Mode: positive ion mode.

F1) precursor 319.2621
57.070:7[C4H9+] 69.070:8[C5H9+] 71.086:6[C5H11+] 83.086:6[C6H11+] 89.060:6 95.086:7[C7H11+] 107.070:9 107.086:6[C8H11+] 109.101:6[C8H13+] 165.091:29[C10H13O2+] 189.127:9[C13H17O+] 205.195:6[C15H25+] 301.252:15[C21H33O+ loss of H2O] 319.263:100[C21H35O2+ precursor]
Call: Composition C21H35O2+; not identified further. RT 339 s.

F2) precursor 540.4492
57.070:18[C4H9+] 71.086:22[C5H11+] 73.029:6[C3H5O2+] 73.065:4[C4H9O+] 85.101:17[C6H13+] 87.044:5[C4H7O2+] 89.060:100 133.086:57 177.112:15 256.264:8[C16H34NO+] 311.294:7 327.201:14[C14H31O8+] 447.347:5 523.421:7[C28H59O8+ loss of NH3]
Call: C28H62NO8+; most likely C28H58O8 as [M+NH4]+. No structure assigned. Class: Organooxygen compounds. RT 341 s.
Structure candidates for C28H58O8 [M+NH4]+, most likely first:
- 0.48 CCCCCCCCCCCCCCOCCOCCOCCOCCOCCOCCOCCO
- 0.52 something else

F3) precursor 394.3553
57.070:32[C4H9+] 71.086:32[C5H11+] 73.029:26[C3H5O2+] 85.101:21[C6H13+] 89.060:100 90.063:5 107.070:8[C4H11O3+] 133.086:48 151.097:8[C6H15O4+] 177.112:9 195.123:83[C8H19O5+] 196.126:7 349.295:6[C19H41O5+ loss of C2H7N] 377.327:12[C21H45O5+ loss of NH3]
Call: C21H48NO5+; most likely C21H44O5 as [M+NH4]+. No structure assigned. Class: Organooxygen compounds. RT 332 s.
Structure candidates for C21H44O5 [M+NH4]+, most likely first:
- 0.30 2-[2-[2-(2-tridecoxyethoxy)ethoxy]ethoxy]ethanol, CCCCCCCCCCCCCOCCOCCOCCOCCO
- 0.05 2-[2-[2-[2-(11-methyldodecoxy)ethoxy]ethoxy]ethoxy]ethanol, CC(C)CCCCCCCCCCOCCOCCOCCOCCO
- 0.65 something else

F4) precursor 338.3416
57.070:48[C4H9+] 69.070:67[C5H9+] 71.086:38[C5H11+] 81.070:46[C6H9+] 83.086:72[C6H11+] 95.086:56[C7H11+] 97.101:59[C7H13+] 109.101:41[C8H13+] 111.117:33[C8H15+] 121.101:32[C9H13+] 135.117:33[C10H15+] 303.304:33[C22H39+ loss of H2O + NH3] 321.315:34[C22H41O+ loss of NH3] 338.342:100[C22H44NO+ precursor]
Call: Composition C22H44NO+; not identified further. Class: Fatty Acyls. RT 337 s.

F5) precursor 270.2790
55.055:2 57.070:9[C4H9+] 69.070:5[C5H9+] 70.065:3[C4H8N+] 71.086:9[C5H11+] 83.086:4[C6H11+] 84.081:4[C5H10N+] 97.101:3[C7H13+] 102.092:3[C5H12NO+] 158.154:11[C9H20NO+] 228.232:65[C14H30NO+ loss of C3H6] 229.236:14 270.279:100[C17H36NO+ precursor]
Call: C17H36NO+; most likely C17H35NO as [M+H]+. No structure assigned. RT 340 s.

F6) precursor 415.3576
81.070:12[C6H9+] 86.097:11 95.086:18[C7H11+] 109.101:21[C8H13+] 111.080:18[C7H11O+] 119.086:100[C9H11+] 133.101:11[C10H13+] 135.117:12[C10H15+] 137.096:13[C9H13O+] 147.117:14[C11H15+] 171.117:16[C13H15+] 379.337:24[C28H43+ loss of 2 H2O] 397.347:68[C28H45O+ loss of H2O] 398.350:23
Call: Formula only (level 4): ion C28H47O2+; adduct uncertain. RT 334 s.

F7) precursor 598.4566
57.070:11[C4H9+] 59.050:7[C3H7O+] 71.086:8[C5H11+] 73.029:26[C3H5O2+] 73.065:6[C4H9O+] 87.044:10[C4H7O2+] 89.060:49[C4H9O2+] 133.086:27[C6H13O3+] 177.113:7[C8H17O4+] 180.102:35[C10H14NO2+] 181.105:7 227.201:11[C14H27O2+] 255.232:100[C16H31O2+] 256.235:13
Call: Composition C30H64NO10+; not identified further. RT 335 s.

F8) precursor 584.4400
57.070:25[C4H9+] 59.050:14[C3H7O+] 71.086:23[C5H11+] 73.029:100[C3H5O2+] 73.065:10[C4H9O+] 85.101:19[C6H13+] 87.044:19[C4H7O2+] 89.060:98[C4H9O2+] 133.086:48[C6H13O3+] 177.112:13[C8H17O4+] 209.115:10 217.123:21[C14H17O2+] 282.278:6[C18H36NO+] 447.347:5
Call: C29H62NO10+; most likely C29H58O10 as [M+NH4]+. No structure assigned. Class: Carboxylic acids and derivatives. RT 336 s.
Structure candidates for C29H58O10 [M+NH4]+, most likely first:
- 0.07 CCCCCCCCCCCC1OCC(COCCOCCOCCOCCOCCOCCOCCO)O1
- 0.06 CCCCCCCCCCCCOCCOCCOCCOCCOCCOCCOCCOCCOC=O (in silico)
- 0.04 CCCCCCCCCCOCCOCCOCCOCCOCCOCCOCCOCCC(=O)OCC
- 0.83 something else

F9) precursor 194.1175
58.066:14[C3H8N+] 59.050:5[C3H7O+] 89.060:23 95.086:2[C7H11+ loss of C4H5NO2] 107.070:2 107.085:2 123.964:2 133.086:7 135.044:44[C8H7O2+ loss of C3H9N] 135.116:2[C10H15+ loss of CHNO2] 136.048:4 136.087:3 177.164:2 194.118:100[C11H16NO2+ precursor]
Call: Composition C11H16NO2+; not identified further. RT 337 s.
Structure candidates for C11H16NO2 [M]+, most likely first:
- 0.41 (4-carboxyphenyl)methyl-trimethylazanium, C[N+](C)(C)Cc1ccc(C(=O)O)cc1
- 0.59 something else

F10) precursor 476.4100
69.070:46[C5H9+] 81.070:80[C6H9+] 89.060:65 93.070:43[C7H9+] 95.086:75[C7H11+] 107.086:62[C8H11+] 109.101:100[C8H13+] 119.086:40[C9H11+] 121.101:60[C9H13+] 123.117:51[C9H15+] 133.086:41 135.117:55[C10H15+] 147.117:40[C11H15+] 149.132:34[C11H17+]
Call: C30H54NO3+; most likely C30H50O3 as [M+NH4]+. No structure assigned. Class: Prenol lipids. RT 336 s.

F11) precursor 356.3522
57.070:23[C4H9+] 67.055:20[C5H7+] 69.070:23[C5H9+] 81.070:24[C6H9+] 83.086:28[C6H11+] 86.097:26[C5H12N+] 95.086:27[C7H11+] 97.101:25[C7H13+] 109.101:100[C8H13+] 132.102:21[C6H14NO2+] 135.117:21[C10H15+] 282.279:23[C18H36NO+ loss of C4H10O] 338.342:50[C22H44NO+ loss of H2O] 339.346:17
Call: C22H46NO2+; most likely C22H45NO2 as [M+H]+. No structure assigned. Class: Fatty Acyls. RT 338 s.

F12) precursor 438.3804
57.070:23[C4H9+] 69.070:5[C5H9+] 71.086:22[C5H11+] 81.070:5[C6H9+] 85.101:15[C6H13+] 89.060:100 95.086:6[C7H11+] 109.101:7[C8H13+] 133.086:56 151.096:5[C6H15O4+] 177.112:11 239.149:38[C10H23O6+] 421.351:17[C23H49O6+ loss of NH3] 422.356:4
Call: C23H52NO6+; most likely C23H48O6 as [M+NH4]+. No structure assigned. Class: Organooxygen compounds. RT 336 s.
Structure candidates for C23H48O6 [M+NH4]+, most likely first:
- 0.49 2-[2-[2-[2-(2-tridecoxyethoxy)ethoxy]ethoxy]ethoxy]ethanol, CCCCCCCCCCCCCOCCOCCOCCOCCOCCO
- 0.51 something else

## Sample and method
Source: Rattus norvegicus
Mass spectrometer: Q Exactive
Preparation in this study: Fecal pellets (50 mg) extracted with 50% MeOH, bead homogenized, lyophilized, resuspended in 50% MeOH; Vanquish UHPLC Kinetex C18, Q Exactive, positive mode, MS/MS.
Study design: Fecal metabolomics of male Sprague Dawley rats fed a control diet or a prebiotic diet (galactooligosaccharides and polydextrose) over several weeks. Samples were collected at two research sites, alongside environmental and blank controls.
This injection: material: feces
Study: ONR RatStudy
